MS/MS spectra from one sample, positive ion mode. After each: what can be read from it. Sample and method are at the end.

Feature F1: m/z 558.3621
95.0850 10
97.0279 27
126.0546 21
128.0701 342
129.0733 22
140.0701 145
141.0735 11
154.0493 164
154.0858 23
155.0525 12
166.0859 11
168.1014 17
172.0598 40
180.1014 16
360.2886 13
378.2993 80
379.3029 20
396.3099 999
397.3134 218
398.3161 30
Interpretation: C29H52NO9+; most likely C29H51NO9 as [M+H]+. No structure assigned. Estimated probability 0.99. RT 6.7 min.
Ranked candidates for C29H51NO9 [M+H]+: Epicoccamide, CC(CCCCCCCCCCCCCCOC1OC(CO)C(O)C(O)C1O)C(O)=C1C(=O)C(C)N(C)C1=O, p=0.30 | not listed, p=0.70
Assigned peaks: 396.3099 C23H42NO4+ | 378.2993 C23H40NO3+ | 154.0493 C7H8NO3+ | 140.0701 C7H10NO2+ | 128.0701 C6H10NO2+

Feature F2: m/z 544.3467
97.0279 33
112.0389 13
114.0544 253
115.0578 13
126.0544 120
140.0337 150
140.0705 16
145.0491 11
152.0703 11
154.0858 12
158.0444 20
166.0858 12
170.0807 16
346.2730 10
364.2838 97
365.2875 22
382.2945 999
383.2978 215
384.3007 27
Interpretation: C28H50NO9+; most likely C28H49NO9 as [M+H]+. No structure assigned. Estimated probability 0.96. RT 6.2 min.
Assigned peaks: 382.2945 C22H40NO4+ | 364.2838 C22H38NO3+ | 140.0337 C6H6NO3+ | 126.0544 C6H8NO2+ | 114.0544 C5H8NO2+

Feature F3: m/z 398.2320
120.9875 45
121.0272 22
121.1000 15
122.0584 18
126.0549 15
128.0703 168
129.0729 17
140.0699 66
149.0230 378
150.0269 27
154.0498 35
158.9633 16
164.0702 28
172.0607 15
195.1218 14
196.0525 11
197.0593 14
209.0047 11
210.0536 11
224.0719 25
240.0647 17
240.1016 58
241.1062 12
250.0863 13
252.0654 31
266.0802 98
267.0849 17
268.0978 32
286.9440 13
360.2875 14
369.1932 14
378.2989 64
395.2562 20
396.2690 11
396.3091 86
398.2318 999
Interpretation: Diethylamino hydroxybenzoyl hexyl benzoate, CCCCCCOC(=O)c1ccccc1C(=O)c1ccc(N(CC)CC)cc1O or a close isomer (C24H31NO4, [M+H]+). Likely class: Benzene and substituted derivatives. Estimated probability 0.90. RT 8.3 min.
Ranked candidates for C24H31NO4 [M+H]+: Diethylamino hydroxybenzoyl hexyl benzoate, CCCCCCOC(=O)c1ccccc1C(=O)c1ccc(N(CC)CC)cc1O, p=0.31 | not listed, p=0.69
Assigned peaks: 398.2318 C24H32NO4+ precursor | 240.1016 C15H14NO2+ | 240.0647 C14H10NO3+ | 164.0702 C9H10NO2+ | 154.0498 C7H8NO3+ | 149.0230 C8H5O3+ | 140.0699 C7H10NO2+ | 128.0703 C6H10NO2+ | 121.0272 C7H5O2+

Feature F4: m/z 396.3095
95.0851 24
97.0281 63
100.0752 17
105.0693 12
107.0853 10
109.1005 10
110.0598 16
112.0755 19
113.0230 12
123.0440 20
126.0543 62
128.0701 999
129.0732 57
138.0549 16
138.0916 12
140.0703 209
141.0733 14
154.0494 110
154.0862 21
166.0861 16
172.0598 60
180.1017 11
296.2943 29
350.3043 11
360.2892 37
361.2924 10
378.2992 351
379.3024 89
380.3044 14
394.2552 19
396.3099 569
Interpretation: Ion formula C23H42NO4+; adduct and structure open. Estimated probability 1.00. RT 6.8 min.
Assigned peaks: 396.3099 C23H42NO4+ precursor | 378.2992 C23H40NO3+ (H2O lost) | 172.0598 C7H10NO4+ | 154.0494 C7H8NO3+ | 140.0703 C7H10NO2+ | 128.0701 C6H10NO2+ | 126.0543 C6H8NO2+ | 97.0281 C5H5O2+

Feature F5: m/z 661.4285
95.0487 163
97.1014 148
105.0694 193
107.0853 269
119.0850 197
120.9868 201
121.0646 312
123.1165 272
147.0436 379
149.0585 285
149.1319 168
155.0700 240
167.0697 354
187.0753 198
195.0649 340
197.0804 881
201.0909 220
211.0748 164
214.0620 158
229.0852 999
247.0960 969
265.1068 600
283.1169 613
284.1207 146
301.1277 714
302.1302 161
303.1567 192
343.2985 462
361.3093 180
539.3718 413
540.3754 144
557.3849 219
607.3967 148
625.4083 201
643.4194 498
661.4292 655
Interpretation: C38H61O9+; most likely C38H60O9 as [M+H]+. No structure assigned. Likely class: Prenol lipids. Estimated probability 0.97. RT 7.6 min.
Assigned peaks: 661.4292 C38H61O9+ precursor | 643.4194 C38H59O8+ (H2O lost) | 625.4083 C38H57O7+ (2 H2O lost) | 607.3967 C38H55O6+ (3 H2O lost) | 539.3718 C34H51O5+ | 361.3093 C24H41O2+ | 343.2985 C24H39O+ | 301.1277 C14H21O7+ | 283.1169 C14H19O6+ | 265.1068 C14H17O5+ | 247.0960 C14H15O4+ | 229.0852 C14H13O3+ | 214.0620 C13H10O3+• | 211.0748 C14H11O2+ | 201.0909 C13H13O2+ | 197.0804 C10H13O4+ | 195.0649 C10H11O4+ | 187.0753 C12H11O2+ | 167.0697 C9H11O3+ | 155.0700 C8H11O3+ | 149.1319 C11H17+ | 149.0585 C9H9O2+ | 147.0436 C9H7O2+ | 123.1165 C9H15+ | 121.0646 C8H9O+ | 119.0850 C9H11+ | 107.0853 C8H11+ | 105.0694 C8H9+ | 97.1014 C7H13+ | 95.0487 C6H7O+

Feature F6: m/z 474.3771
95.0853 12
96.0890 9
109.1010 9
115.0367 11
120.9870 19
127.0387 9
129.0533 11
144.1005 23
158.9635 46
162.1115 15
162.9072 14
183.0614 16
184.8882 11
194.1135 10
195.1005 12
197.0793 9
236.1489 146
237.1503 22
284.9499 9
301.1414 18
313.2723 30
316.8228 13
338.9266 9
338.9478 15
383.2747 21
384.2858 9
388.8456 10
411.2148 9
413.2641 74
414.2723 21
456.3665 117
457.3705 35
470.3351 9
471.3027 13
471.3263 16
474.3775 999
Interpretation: Level 3: LDGTS 16:0 | C26H51NO6 | [M+H]+. RT 7.2 min.
Assigned peaks: 474.3775 C26H52NO6+ precursor | 456.3665 C26H50NO5+ (H2O lost) | 313.2723 C19H37O3+ | 236.1489 C10H22NO5+ | 197.0793 C10H13O4+ | 195.1005 C11H15O3+ | 162.1115 C7H16NO3+ | 144.1005 C7H14NO2+ | 129.0533 C6H9O3+ | 127.0387 C6H7O3+ | 109.1010 C8H13+ | 95.0853 C7H11+

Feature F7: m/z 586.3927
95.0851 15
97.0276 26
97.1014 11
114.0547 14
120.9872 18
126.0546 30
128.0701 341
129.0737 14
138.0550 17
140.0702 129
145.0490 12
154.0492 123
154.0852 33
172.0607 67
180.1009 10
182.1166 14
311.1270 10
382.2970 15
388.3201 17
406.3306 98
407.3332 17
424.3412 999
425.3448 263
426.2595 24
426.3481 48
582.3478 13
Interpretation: C31H56NO9+; most likely C31H55NO9 as [M+H]+. No structure assigned. Estimated probability 0.98. RT 7.6 min.
Ranked candidates for C31H55NO9 [M+H]+: epicoccamide D, CC(CCCCCCCCCCCCCCCCOC1OC(CO)C(O)C(O)C1O)C(O)=C1C(=O)C(C)N(C)C1=O, p=0.41 | not listed, p=0.59
Assigned peaks: 424.3412 C25H46NO4+ | 406.3306 C25H44NO3+ | 172.0607 C7H10NO4+ | 154.0492 C7H8NO3+ | 140.0702 C7H10NO2+ | 128.0701 C6H10NO2+

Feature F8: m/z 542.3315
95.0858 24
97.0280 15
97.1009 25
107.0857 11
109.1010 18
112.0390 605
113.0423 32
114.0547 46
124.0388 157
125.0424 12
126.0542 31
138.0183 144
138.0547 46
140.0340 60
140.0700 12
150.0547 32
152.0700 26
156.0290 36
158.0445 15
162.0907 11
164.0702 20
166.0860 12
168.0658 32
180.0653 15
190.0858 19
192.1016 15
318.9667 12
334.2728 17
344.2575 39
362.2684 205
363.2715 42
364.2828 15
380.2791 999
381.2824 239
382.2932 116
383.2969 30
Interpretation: C28H48NO9+; most likely C28H47NO9 as [M+H]+. No structure assigned. Estimated probability 0.91. RT 5.7 min.
Assigned peaks: 382.2932 C22H40NO4+ | 380.2791 C22H38NO4+ | 362.2684 C22H36NO3+ | 140.0340 C6H6NO3+ | 138.0547 C7H8NO2+ | 138.0183 C6H4NO3+ | 124.0388 C6H6NO2+ | 114.0547 C5H8NO2+ | 112.0390 C5H6NO2+

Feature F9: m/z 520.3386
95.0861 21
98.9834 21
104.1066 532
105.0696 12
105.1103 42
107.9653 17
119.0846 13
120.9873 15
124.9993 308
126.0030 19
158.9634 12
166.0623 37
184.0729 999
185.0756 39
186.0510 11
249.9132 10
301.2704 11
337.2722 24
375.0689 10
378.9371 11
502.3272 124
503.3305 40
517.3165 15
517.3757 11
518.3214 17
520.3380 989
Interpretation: lysophosphatidylcholine; LPC 18:2; C26H50NO7P; [M+H]+. RT 6.5 min.
Assigned peaks: 520.3380 C26H51NO7P+ precursor | 502.3272 C26H49NO6P+ (H2O lost) | 184.0729 C5H15NO4P+ | 124.9993 C2H6O4P+ | 104.1066 C5H14NO+

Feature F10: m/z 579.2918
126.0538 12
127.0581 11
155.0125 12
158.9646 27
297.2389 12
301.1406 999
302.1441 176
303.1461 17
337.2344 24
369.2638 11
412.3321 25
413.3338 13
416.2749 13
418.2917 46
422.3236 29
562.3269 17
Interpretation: Ion formula C32H44NaO8+; adduct and structure open. Estimated probability 0.91. RT 7.1 min.
Assigned peaks: 301.1406 C16H22NaO4+

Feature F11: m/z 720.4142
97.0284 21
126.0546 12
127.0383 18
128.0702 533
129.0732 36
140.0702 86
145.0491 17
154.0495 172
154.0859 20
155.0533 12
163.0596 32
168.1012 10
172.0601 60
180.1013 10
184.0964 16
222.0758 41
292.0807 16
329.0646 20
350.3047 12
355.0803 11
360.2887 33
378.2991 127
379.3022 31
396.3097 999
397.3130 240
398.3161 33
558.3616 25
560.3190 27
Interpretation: C35H62NO14+; most likely C35H61NO14 as [M+H]+. No structure assigned. Estimated probability 0.96. RT 6.1 min.
Assigned peaks: 396.3097 C23H42NO4+ | 378.2991 C23H40NO3+ | 222.0758 C11H12NO4+ | 172.0601 C7H10NO4+ | 154.0495 C7H8NO3+ | 140.0702 C7H10NO2+ | 128.0702 C6H10NO2+

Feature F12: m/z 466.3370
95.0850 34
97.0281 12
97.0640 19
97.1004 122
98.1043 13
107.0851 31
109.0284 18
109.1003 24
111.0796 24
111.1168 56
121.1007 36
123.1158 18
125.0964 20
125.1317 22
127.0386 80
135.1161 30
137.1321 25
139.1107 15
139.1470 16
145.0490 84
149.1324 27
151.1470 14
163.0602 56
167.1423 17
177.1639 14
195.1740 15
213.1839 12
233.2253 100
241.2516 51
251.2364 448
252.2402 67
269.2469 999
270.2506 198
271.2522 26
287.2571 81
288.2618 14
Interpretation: C23H48NO8+; most likely C23H44O8 as [M+NH4]+. No structure assigned. Estimated probability 0.98. RT 5.6 min.
Assigned peaks: 287.2571 C17H35O3+ | 269.2469 C17H33O2+ | 251.2364 C17H31O+ | 241.2516 C16H33O+ | 233.2253 C17H29+ | 163.0602 C6H11O5+ | 145.0490 C6H9O4+ | 127.0386 C6H7O3+ | 111.1168 C8H15+ | 97.1004 C7H13+

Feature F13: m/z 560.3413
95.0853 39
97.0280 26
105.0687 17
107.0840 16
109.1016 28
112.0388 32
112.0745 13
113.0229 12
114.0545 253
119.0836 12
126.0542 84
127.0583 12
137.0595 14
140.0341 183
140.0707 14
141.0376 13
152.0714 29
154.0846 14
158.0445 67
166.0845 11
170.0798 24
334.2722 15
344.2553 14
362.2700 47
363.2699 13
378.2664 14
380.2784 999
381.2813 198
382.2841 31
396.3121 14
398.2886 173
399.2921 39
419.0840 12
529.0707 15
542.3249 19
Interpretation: C28H50NO10+; most likely C28H49NO10 as [M+H]+. No structure assigned. Likely class: Fatty Acyls. Estimated probability 0.99. RT 4.7 min.
Assigned peaks: 398.2886 C22H40NO5+ | 380.2784 C22H38NO4+ | 158.0445 C6H8NO4+ | 140.0341 C6H6NO3+ | 126.0542 C6H8NO2+ | 114.0545 C5H8NO2+

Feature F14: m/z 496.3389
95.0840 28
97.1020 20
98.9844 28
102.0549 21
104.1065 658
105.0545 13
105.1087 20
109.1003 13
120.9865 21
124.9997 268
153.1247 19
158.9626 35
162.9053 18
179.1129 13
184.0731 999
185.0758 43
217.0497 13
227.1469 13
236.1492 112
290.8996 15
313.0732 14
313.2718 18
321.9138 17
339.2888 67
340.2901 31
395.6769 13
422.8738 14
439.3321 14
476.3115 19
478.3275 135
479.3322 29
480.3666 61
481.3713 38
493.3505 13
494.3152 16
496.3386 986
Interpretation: LPC 16:0, C24H50NO7P, [M+H]+; lysophosphatidylcholine by its class-specific fragments. RT 6.8 min.
Assigned peaks: 496.3386 C24H51NO7P+ precursor | 478.3275 C24H49NO6P+ (H2O lost) | 339.2888 C21H39O3+ | 184.0731 C5H15NO4P+ | 124.9997 C2H6O4P+ | 104.1065 C5H14NO+

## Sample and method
Source given for the study: culture-fungus
Acquired on: maXis
Study design: A deep-sea marine fungus from Antarctic trench sediment was grown on rice medium and extracted with methanol. The extract was separated by vacuum liquid chromatography into fractions, which were analysed by LC-MS.
Material: fungal culture extract on rice medium
Medium: rice
Method: maXis QTOF LC-MS
Dataset: Deep Sea Marine Fungus VLC Fractions
MassIVE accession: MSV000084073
